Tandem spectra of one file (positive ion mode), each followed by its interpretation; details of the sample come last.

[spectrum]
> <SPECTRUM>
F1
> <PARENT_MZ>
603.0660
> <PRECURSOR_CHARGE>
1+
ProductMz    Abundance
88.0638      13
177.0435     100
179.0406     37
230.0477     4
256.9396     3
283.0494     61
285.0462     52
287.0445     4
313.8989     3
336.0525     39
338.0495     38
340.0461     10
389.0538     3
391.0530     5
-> Not annotated. RT 2.4 min.

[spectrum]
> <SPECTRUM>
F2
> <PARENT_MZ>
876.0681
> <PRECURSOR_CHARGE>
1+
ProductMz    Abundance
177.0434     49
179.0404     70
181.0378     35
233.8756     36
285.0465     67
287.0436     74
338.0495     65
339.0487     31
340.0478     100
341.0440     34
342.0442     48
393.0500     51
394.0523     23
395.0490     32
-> No confident match or formula. RT 2.5 min.

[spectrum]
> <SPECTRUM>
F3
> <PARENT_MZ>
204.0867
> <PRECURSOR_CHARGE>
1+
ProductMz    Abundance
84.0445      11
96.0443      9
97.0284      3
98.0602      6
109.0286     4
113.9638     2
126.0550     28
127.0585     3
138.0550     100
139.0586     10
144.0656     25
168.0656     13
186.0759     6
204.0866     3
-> N-acetylglucosamine, C8H15NO6, [M+H-H2O]+, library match (level 2). SMILES CC(=O)NC1C(O)OC(CO)C(O)C1O Could also be N-Acetyl-D-Mannosamine (CC(O)=NC(C=O)C(O)C(O)C(O)CO). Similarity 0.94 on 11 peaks. RT 2.5 min.
Fragment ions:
  m/z 84.0445 C4H6NO+
  m/z 96.0443 C5H6NO+
  m/z 97.0284 C5H5O2+
  m/z 98.0602 C5H8NO+
  m/z 109.0286 C6H5O2+ (loss of C2H9NO3)
  m/z 126.0550 C6H8NO2+ (loss of C2H6O3)
  m/z 138.0550 C7H8NO2+ (loss of CH6O3)
  m/z 144.0656 C6H10NO3+ (loss of C2H4O2)
  m/z 168.0656 C8H10NO3+ (loss of 2 H2O)
  m/z 186.0759 C8H12NO4+ (loss of H2O)
  m/z 204.0866 precursor

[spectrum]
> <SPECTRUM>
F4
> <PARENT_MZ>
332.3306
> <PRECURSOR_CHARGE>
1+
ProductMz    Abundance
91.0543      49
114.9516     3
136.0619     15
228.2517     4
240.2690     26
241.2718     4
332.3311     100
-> Benzyl-dimethyl-tetradecylammonium, CCCCCCCCCCCCCC[N+](C)(C)Cc1ccccc1 or a close isomer (C23H42N, [M]+). RT 2.6 min.
Candidates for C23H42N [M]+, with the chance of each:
  Benzyl-dimethyl-tetradecylammonium, CCCCCCCCCCCCCC[N+](C)(C)Cc1ccccc1 (0.92)
  other (0.08)
Fragment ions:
  m/z 91.0543 C7H7+
  m/z 240.2690 C16H34N+ (loss of C7H8)
  m/z 332.3311 precursor

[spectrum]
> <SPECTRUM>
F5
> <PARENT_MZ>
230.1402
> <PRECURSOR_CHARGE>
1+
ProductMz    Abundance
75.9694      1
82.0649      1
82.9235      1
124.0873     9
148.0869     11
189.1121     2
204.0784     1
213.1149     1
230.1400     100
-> The ion is C12H16N5+. RT 2.7 min.
Fragment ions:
  m/z 82.0649 C5H8N+
  m/z 124.0873 C6H10N3+
  m/z 148.0869 C8H10N3+ (loss of C4H6N2)
  m/z 230.1400 precursor

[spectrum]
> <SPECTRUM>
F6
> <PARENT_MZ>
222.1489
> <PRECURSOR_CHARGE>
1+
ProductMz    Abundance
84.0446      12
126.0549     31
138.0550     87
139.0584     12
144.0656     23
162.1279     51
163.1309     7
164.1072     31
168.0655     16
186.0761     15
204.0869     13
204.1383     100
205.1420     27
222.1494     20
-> The ion is C13H20NO2+. RT 2.7 min.
Fragment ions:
  m/z 84.0446 C4H6NO+
  m/z 126.0549 C6H8NO2+ (loss of C7H12)
  m/z 138.0550 C7H8NO2+ (loss of C6H12)
  m/z 162.1279 C11H16N+ (loss of C2H4O2)
  m/z 164.1072 C10H14NO+ (loss of C3H6O)
  m/z 204.1383 C13H18NO+ (loss of H2O)
  m/z 222.1494 precursor

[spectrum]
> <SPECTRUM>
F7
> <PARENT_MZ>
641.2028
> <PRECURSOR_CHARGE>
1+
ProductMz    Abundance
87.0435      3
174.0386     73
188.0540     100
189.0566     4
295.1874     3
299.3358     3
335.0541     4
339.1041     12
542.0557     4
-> Not annotated. RT 2.8 min.

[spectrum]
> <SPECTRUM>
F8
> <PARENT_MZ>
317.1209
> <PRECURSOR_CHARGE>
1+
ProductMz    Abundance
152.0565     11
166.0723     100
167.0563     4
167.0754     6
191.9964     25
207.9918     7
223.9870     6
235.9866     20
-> Unknown. RT 2.8 min.

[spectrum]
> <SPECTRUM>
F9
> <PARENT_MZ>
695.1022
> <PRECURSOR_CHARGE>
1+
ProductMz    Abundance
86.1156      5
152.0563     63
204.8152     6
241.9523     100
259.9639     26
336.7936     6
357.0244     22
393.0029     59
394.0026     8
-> Not annotated. RT 2.9 min.

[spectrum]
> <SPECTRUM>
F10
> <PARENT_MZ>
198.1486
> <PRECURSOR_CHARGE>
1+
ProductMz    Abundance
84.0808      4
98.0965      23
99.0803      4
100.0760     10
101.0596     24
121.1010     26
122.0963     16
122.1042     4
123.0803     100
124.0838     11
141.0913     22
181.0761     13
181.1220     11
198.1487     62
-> The ion is C11H20NO2+. RT 2.9 min.
Fragment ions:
  m/z 98.0965 C6H12N+
  m/z 100.0760 C5H10NO+ (loss of C6H10O)
  m/z 101.0596 C5H9O2+ (loss of C6H11N)
  m/z 121.1010 C9H13+ (loss of C2H7NO2)
  m/z 122.0963 C8H12N+ (loss of C3H8O2)
  m/z 123.0803 C8H11O+ (loss of C3H9NO)
  m/z 141.0913 C8H13O2+ (loss of C3H7N)
  m/z 181.1220 C11H17O2+ (loss of NH3)
  m/z 198.1487 precursor

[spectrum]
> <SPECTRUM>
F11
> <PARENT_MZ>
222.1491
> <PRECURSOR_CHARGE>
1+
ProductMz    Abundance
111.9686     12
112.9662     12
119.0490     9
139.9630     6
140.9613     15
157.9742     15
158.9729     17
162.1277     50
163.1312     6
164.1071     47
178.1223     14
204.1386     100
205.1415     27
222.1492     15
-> The ion is C13H20NO2+. RT 3.1 min.
Fragment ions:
  m/z 119.0490 C8H7O+
  m/z 162.1277 C11H16N+ (loss of C2H4O2)
  m/z 164.1071 C10H14NO+ (loss of C3H6O)
  m/z 178.1223 C11H16NO+ (loss of C2H4O)
  m/z 204.1386 C13H18NO+ (loss of H2O)
  m/z 222.1492 precursor

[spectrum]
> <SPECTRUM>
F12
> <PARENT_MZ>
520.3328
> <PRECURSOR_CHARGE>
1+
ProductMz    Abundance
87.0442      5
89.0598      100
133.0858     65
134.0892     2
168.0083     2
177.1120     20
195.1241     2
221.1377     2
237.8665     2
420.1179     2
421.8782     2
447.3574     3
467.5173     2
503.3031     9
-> [M+NH4]+ of undecaethylene glycol (C22H46O12); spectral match. OCCOCCOCCOCCOCCOCCOCCOCCOCCOCCOCCO. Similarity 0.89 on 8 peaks. RT 3.1 min.
Fragment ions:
  m/z 87.0442 C4H7O2+
  m/z 89.0598 C4H9O2+
  m/z 133.0858 C6H13O3+
  m/z 177.1120 C8H17O4+
  m/z 221.1377 C10H21O5+

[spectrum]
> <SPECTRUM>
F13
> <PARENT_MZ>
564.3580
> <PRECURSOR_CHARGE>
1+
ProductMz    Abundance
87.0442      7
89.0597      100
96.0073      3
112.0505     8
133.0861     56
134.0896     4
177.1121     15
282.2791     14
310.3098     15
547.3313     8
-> Tentative: dodecaethylene glycol (C24H50O13, [M+NH4]+), C(COCCOCCOCCOCCOCCOCCO)OCCOCCOCCOCCOCCO, or a close isomer. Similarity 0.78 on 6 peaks. RT 3.3 min.
Fragment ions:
  m/z 87.0442 C4H7O2+
  m/z 89.0597 C4H9O2+
  m/z 133.0861 C6H13O3+
  m/z 177.1121 C8H17O4+
  m/z 547.3313 C24H51O13+ (loss of NH3)

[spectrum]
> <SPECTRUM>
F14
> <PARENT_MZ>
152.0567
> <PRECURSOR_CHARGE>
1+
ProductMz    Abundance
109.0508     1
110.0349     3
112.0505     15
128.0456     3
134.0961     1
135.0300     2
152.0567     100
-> The ion is C5H6N5O+. RT 3.4 min.
Fragment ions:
  m/z 109.0508 C4H5N4+ (loss of HNCO)
  m/z 110.0349 C4H4N3O+ (loss of CH2N2)
  m/z 112.0505 C4H6N3O+ (loss of CN2)
  m/z 135.0300 C5H3N4O+ (loss of NH3)
  m/z 152.0567 precursor

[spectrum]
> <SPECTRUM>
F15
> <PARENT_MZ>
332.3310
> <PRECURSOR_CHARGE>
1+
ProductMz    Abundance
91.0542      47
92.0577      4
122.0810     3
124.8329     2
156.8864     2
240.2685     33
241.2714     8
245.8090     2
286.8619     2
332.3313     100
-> Benzyl-dimethyl-tetradecylammonium, CCCCCCCCCCCCCC[N+](C)(C)Cc1ccccc1 or a close isomer (C23H42N, [M]+). Likely class: Benzene and substituted derivatives. RT 3.4 min.
Candidates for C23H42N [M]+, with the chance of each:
  Benzyl-dimethyl-tetradecylammonium, CCCCCCCCCCCCCC[N+](C)(C)Cc1ccccc1 (0.92)
  other (0.08)
Fragment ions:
  m/z 91.0542 C7H7+
  m/z 240.2685 C16H34N+ (loss of C7H8)
  m/z 332.3313 precursor

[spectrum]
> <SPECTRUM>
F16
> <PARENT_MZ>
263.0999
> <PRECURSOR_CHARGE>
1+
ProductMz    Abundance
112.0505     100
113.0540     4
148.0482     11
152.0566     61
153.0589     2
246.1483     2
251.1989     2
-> No confident match or formula. RT 3.4 min.

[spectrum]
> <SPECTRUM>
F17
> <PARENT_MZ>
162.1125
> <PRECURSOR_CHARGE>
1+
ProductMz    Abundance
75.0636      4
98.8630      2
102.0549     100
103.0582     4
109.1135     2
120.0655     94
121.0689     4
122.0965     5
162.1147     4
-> The ion is C7H16NO3+. RT 3.4 min.
Fragment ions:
  m/z 102.0549 C4H8NO2+ (loss of C3H8O)
  m/z 120.0655 C4H10NO3+ (loss of C3H6)

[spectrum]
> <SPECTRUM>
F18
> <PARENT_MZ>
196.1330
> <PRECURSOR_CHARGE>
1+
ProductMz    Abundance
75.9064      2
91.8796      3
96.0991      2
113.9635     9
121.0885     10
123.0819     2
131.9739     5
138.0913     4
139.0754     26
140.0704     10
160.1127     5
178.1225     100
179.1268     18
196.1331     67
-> The ion is C11H18NO2+. RT 3.5 min.
Fragment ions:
  m/z 139.0754 C8H11O2+ (loss of C3H7N)
  m/z 140.0704 C7H10NO2+ (loss of C4H8)
  m/z 160.1127 C11H14N+ (loss of 2 H2O)
  m/z 178.1225 C11H16NO+ (loss of H2O)
  m/z 196.1331 precursor

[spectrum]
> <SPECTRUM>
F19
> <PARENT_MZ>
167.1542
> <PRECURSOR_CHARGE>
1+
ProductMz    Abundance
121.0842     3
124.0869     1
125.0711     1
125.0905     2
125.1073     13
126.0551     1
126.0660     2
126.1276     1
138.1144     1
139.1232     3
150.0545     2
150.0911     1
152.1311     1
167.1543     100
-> The ion is C10H19N2+. RT 3.5 min.
Fragment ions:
  m/z 125.1073 C7H13N2+ (loss of C3H6)
  m/z 126.1276 C8H16N+ (loss of C2H3N)
  m/z 139.1232 C8H15N2+ (loss of C2H4)
  m/z 167.1543 precursor

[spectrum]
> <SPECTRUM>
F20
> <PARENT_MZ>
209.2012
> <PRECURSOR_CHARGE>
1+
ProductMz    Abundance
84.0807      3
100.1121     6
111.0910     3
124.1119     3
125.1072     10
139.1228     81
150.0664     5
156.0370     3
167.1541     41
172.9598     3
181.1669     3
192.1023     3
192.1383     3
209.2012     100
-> The ion is C13H25N2+. RT 3.5 min.
Fragment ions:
  m/z 100.1121 C6H14N+
  m/z 111.0910 C6H11N2+ (loss of C7H14)
  m/z 124.1119 C8H14N+ (loss of C5H11N)
  m/z 125.1072 C7H13N2+ (loss of C6H12)
  m/z 139.1228 C8H15N2+ (loss of C5H10)
  m/z 167.1541 C10H19N2+ (loss of C3H6)
  m/z 209.2012 precursor

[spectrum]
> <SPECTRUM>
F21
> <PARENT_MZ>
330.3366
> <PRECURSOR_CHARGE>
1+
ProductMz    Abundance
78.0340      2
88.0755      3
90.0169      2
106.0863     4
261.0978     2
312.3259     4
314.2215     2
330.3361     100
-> The ion is C20H44NO2+. RT 3.6 min.
Fragment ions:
  m/z 312.3259 C20H42NO+ (loss of H2O)
  m/z 330.3361 precursor

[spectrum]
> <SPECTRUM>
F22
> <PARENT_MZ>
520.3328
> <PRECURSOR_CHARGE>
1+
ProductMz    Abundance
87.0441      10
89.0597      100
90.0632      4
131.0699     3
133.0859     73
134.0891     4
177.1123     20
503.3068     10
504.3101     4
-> Neutral formula C22H46O12 ([M+NH4]+); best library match undecaethylene glycol, SMILES OCCOCCOCCOCCOCCOCCOCCOCCOCCOCCOCCO. RT 3.7 min.
Fragment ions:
  m/z 87.0441 C4H7O2+
  m/z 89.0597 C4H9O2+
  m/z 131.0699 C6H11O3+
  m/z 133.0859 C6H13O3+
  m/z 177.1123 C8H17O4+
  m/z 503.3068 C22H47O12+ (loss of NH3)

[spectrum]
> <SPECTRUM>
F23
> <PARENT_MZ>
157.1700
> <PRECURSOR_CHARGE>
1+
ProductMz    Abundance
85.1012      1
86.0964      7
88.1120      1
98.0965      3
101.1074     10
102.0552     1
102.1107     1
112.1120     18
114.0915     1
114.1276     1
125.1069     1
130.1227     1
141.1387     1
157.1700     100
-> The ion is C9H21N2+. RT 3.7 min.
Fragment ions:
  m/z 85.1012 C6H13+ (loss of C3H8N2)
  m/z 86.0964 C5H12N+ (loss of C4H9N)
  m/z 88.1120 C5H14N+ (loss of C4H7N)
  m/z 98.0965 C6H12N+ (loss of C3H9N)
  m/z 101.1074 C5H13N2+ (loss of C4H8)
  m/z 112.1120 C7H14N+ (loss of C2H7N)
  m/z 114.1276 C7H16N+ (loss of C2H5N)
  m/z 141.1387 C8H17N2+ (loss of CH4)
  m/z 157.1700 precursor

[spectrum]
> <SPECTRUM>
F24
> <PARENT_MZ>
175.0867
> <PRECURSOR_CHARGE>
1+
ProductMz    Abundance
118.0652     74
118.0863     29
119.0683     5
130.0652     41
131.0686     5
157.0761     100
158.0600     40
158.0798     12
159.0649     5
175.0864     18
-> Ion C10H11N2O+, likely [M+H]+ of C10H10N2O; structure open. RT 3.8 min.
Candidates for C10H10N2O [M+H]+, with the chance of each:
  2-amino-1-(1H-indol-3-yl)ethanone, NCC(=O)c1c[nH]c2ccccc12 (0.33)
  other (0.67)
Fragment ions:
  m/z 118.0652 C8H8N+ (loss of C2H3NO)
  m/z 130.0652 C9H8N+ (loss of CH3NO)
  m/z 157.0761 C10H9N2+ (loss of H2O)
  m/z 158.0600 C10H8NO+ (loss of NH3)
  m/z 175.0864 precursor

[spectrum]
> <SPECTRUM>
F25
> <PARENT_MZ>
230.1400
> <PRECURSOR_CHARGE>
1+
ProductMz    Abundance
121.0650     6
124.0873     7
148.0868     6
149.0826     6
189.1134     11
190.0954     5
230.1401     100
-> The ion is C12H16N5+. Likely class: Diazines. RT 3.9 min.
Fragment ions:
  m/z 124.0873 C6H10N3+
  m/z 148.0868 C8H10N3+ (loss of C4H6N2)
  m/z 149.0826 C7H9N4+ (loss of C5H7N)
  m/z 189.1134 C10H13N4+ (loss of C2H3N)
  m/z 230.1401 precursor

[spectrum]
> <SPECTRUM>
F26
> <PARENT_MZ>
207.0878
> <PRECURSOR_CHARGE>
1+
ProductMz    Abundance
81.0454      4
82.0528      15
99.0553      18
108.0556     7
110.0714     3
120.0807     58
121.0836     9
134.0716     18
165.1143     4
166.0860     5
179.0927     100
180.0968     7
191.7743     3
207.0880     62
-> The ion is C9H11N4O2+. RT 4.0 min.
Fragment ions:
  m/z 99.0553 C4H7N2O+
  m/z 108.0556 C5H6N3+ (loss of C4H5NO2)
  m/z 120.0807 C8H10N+ (loss of CHN3O2)
  m/z 134.0716 C7H8N3+ (loss of C2H3NO2)
  m/z 179.0927 C8H11N4O+ (loss of CO)
  m/z 207.0880 precursor

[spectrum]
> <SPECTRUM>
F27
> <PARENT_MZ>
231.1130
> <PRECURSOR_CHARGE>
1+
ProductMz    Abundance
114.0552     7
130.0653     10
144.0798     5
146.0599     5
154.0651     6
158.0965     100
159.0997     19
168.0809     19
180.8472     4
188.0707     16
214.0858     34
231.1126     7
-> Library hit: Tetrahydroharman-3-carboxylic acid; C13H14N2O2; [M+H]+; CC1NC(C(=O)O)Cc2c1[nH]c1ccccc21. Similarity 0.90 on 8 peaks. RT 4.1 min.
Fragment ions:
  m/z 130.0653 C9H8N+ indolylmethyl (quinolinium)
  m/z 144.0798 C10H10N+ (loss of C3H5NO2)
  m/z 146.0599 C9H8NO+ (loss of C4H7NO)
  m/z 154.0651 C11H8N+ (loss of C2H7NO2)
  m/z 158.0965 C11H12N+ (loss of C2H3NO2)
  m/z 168.0809 C12H10N+ (loss of CH5NO2)
  m/z 188.0707 C11H10NO2+ (loss of C2H5N)
  m/z 214.0858 C13H12NO2+ (loss of NH3)
  m/z 231.1126 precursor

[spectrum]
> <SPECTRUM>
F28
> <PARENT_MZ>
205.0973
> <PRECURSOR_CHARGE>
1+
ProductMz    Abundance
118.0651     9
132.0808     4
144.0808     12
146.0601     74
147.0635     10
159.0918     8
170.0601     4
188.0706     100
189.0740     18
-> Putatively Tryptophan (C11H12N2O2, [M+H]+): NC(Cc1c[nH]c2ccccc12)C(=O)O Could also be O=C(O)CNCc1c[nH]c2ccccc12. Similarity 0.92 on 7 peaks. RT 4.2 min.
Fragment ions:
  m/z 118.0651 C8H8N+ (loss of C3H5NO2)
  m/z 132.0808 C9H10N+ (loss of C2H3NO2)
  m/z 144.0808 C10H10N+ (loss of CH3NO2)
  m/z 146.0601 C9H8NO+ (loss of C2H5NO)
  m/z 159.0918 C10H11N2+ (loss of CH2O2)
  m/z 170.0601 C11H8NO+ (loss of H2O + NH3)
  m/z 188.0706 C11H10NO2+ (loss of NH3)

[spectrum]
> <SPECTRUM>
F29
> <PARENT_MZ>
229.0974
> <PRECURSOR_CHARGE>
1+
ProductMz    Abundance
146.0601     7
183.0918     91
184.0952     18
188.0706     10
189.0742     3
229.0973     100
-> Best ion formula, uncertain: C13H13N2O2+. RT 4.2 min.
Fragment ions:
  m/z 146.0601 C9H8NO+ (loss of C4H5NO)
  m/z 183.0918 C12H11N2+ (loss of CH2O2)
  m/z 188.0706 C11H10NO2+ (loss of C2H3N)
  m/z 229.0973 precursor

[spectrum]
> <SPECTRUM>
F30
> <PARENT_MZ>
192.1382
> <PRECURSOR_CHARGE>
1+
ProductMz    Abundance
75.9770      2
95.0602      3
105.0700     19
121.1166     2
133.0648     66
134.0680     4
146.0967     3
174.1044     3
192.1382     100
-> The ion is C12H18NO+. RT 4.3 min.
Candidates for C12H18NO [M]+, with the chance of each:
  trimethyl-[2-(4-methylphenyl)-2-oxoethyl]azanium, Cc1ccc(C(=O)C[N+](C)(C)C)cc1 (0.22)
  other (0.78)
Fragment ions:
  m/z 105.0700 C8H9+ (loss of C4H9NO)
  m/z 133.0648 C9H9O+ (loss of C3H9N)
  m/z 146.0967 C10H12N+ (loss of C2H6O)
  m/z 192.1382 precursor

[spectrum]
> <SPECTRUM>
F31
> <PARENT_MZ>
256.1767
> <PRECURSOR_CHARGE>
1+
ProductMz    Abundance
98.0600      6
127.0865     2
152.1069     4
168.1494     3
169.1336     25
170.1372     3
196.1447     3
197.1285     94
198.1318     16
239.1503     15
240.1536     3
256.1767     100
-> Ion C11H22N5O2+, likely [M+H]+ of C11H21N5O2; structure open. RT 4.3 min.
Candidates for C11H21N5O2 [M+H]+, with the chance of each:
  CC(C)C1NC(=O)C(CCCNC(=N)N)NC1=O (in silico) (0.18)
  other (0.82)
Fragment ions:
  m/z 98.0600 C5H8NO+
  m/z 169.1336 C9H17N2O+ (loss of C2H5N3O)
  m/z 197.1285 C10H17N2O2+ (loss of CH5N3)
  m/z 239.1503 C11H19N4O2+ (loss of NH3)
  m/z 256.1767 precursor

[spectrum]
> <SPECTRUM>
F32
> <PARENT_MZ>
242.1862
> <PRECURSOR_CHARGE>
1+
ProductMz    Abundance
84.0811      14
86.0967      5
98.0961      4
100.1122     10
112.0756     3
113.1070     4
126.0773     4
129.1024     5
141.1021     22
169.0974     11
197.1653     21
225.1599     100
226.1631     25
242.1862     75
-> Ion C12H24N3O2+, likely [M+H]+ of C12H23N3O2; structure open. RT 4.4 min.
Candidates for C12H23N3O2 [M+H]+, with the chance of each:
  3-(4-aminobutyl)-6-(2-methylpropyl)piperazine-2,5-dione, CC(C)CC1NC(=O)C(CCCCN)NC1=O (0.40)
  3-(4-aminobutyl)-6-[(2S)-butan-2-yl]piperazine-2,5-dione, CCC(C)C1NC(=O)C(CCCCN)NC1=O (in silico) (0.10)
  other (0.50)
Fragment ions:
  m/z 84.0811 C5H10N+
  m/z 86.0967 C5H12N+
  m/z 98.0961 C6H12N+
  m/z 100.1122 C6H14N+
  m/z 113.1070 C6H13N2+
  m/z 129.1024 C6H13N2O+
  m/z 141.1021 C7H13N2O+
  m/z 169.0974 C8H13N2O2+ (loss of C4H11N)
  m/z 197.1653 C11H21N2O+ (loss of CH3NO)
  m/z 225.1599 C12H21N2O2+ (loss of NH3)
  m/z 242.1862 precursor

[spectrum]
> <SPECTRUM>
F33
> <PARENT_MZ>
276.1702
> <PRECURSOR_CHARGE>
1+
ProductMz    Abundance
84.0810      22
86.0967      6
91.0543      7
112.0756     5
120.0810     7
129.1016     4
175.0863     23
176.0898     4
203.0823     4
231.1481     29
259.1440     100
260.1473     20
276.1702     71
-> The ion is C15H22N3O2+. RT 4.4 min.
Candidates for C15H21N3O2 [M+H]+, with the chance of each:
  3-(4-aminobutyl)-6-benzylpiperazine-2,5-dione, NCCCCC1NC(=O)C(Cc2ccccc2)NC1=O (0.39)
  other (0.61)
Fragment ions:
  m/z 84.0810 C5H10N+
  m/z 86.0967 C5H12N+
  m/z 91.0543 C7H7+
  m/z 112.0756 C6H10NO+
  m/z 120.0810 C8H10N+
  m/z 175.0863 C10H11N2O+
  m/z 203.0823 C11H11N2O2+ (loss of C4H11N)
  m/z 259.1440 C15H19N2O2+ (loss of NH3)
  m/z 276.1702 precursor

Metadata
Source: Homo sapiens
Mass spectrometer: Q Exactive
Preparation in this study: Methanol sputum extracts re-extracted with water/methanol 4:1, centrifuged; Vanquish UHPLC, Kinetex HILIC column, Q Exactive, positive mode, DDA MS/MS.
Sample: aspergillus reads: absent; material: sputum; method: HILIC positive DDA Q Exactive; clinical group: cystic fibrosis; treatment: tobramycin; extract: methanol, then water/methanol 4:1
Study: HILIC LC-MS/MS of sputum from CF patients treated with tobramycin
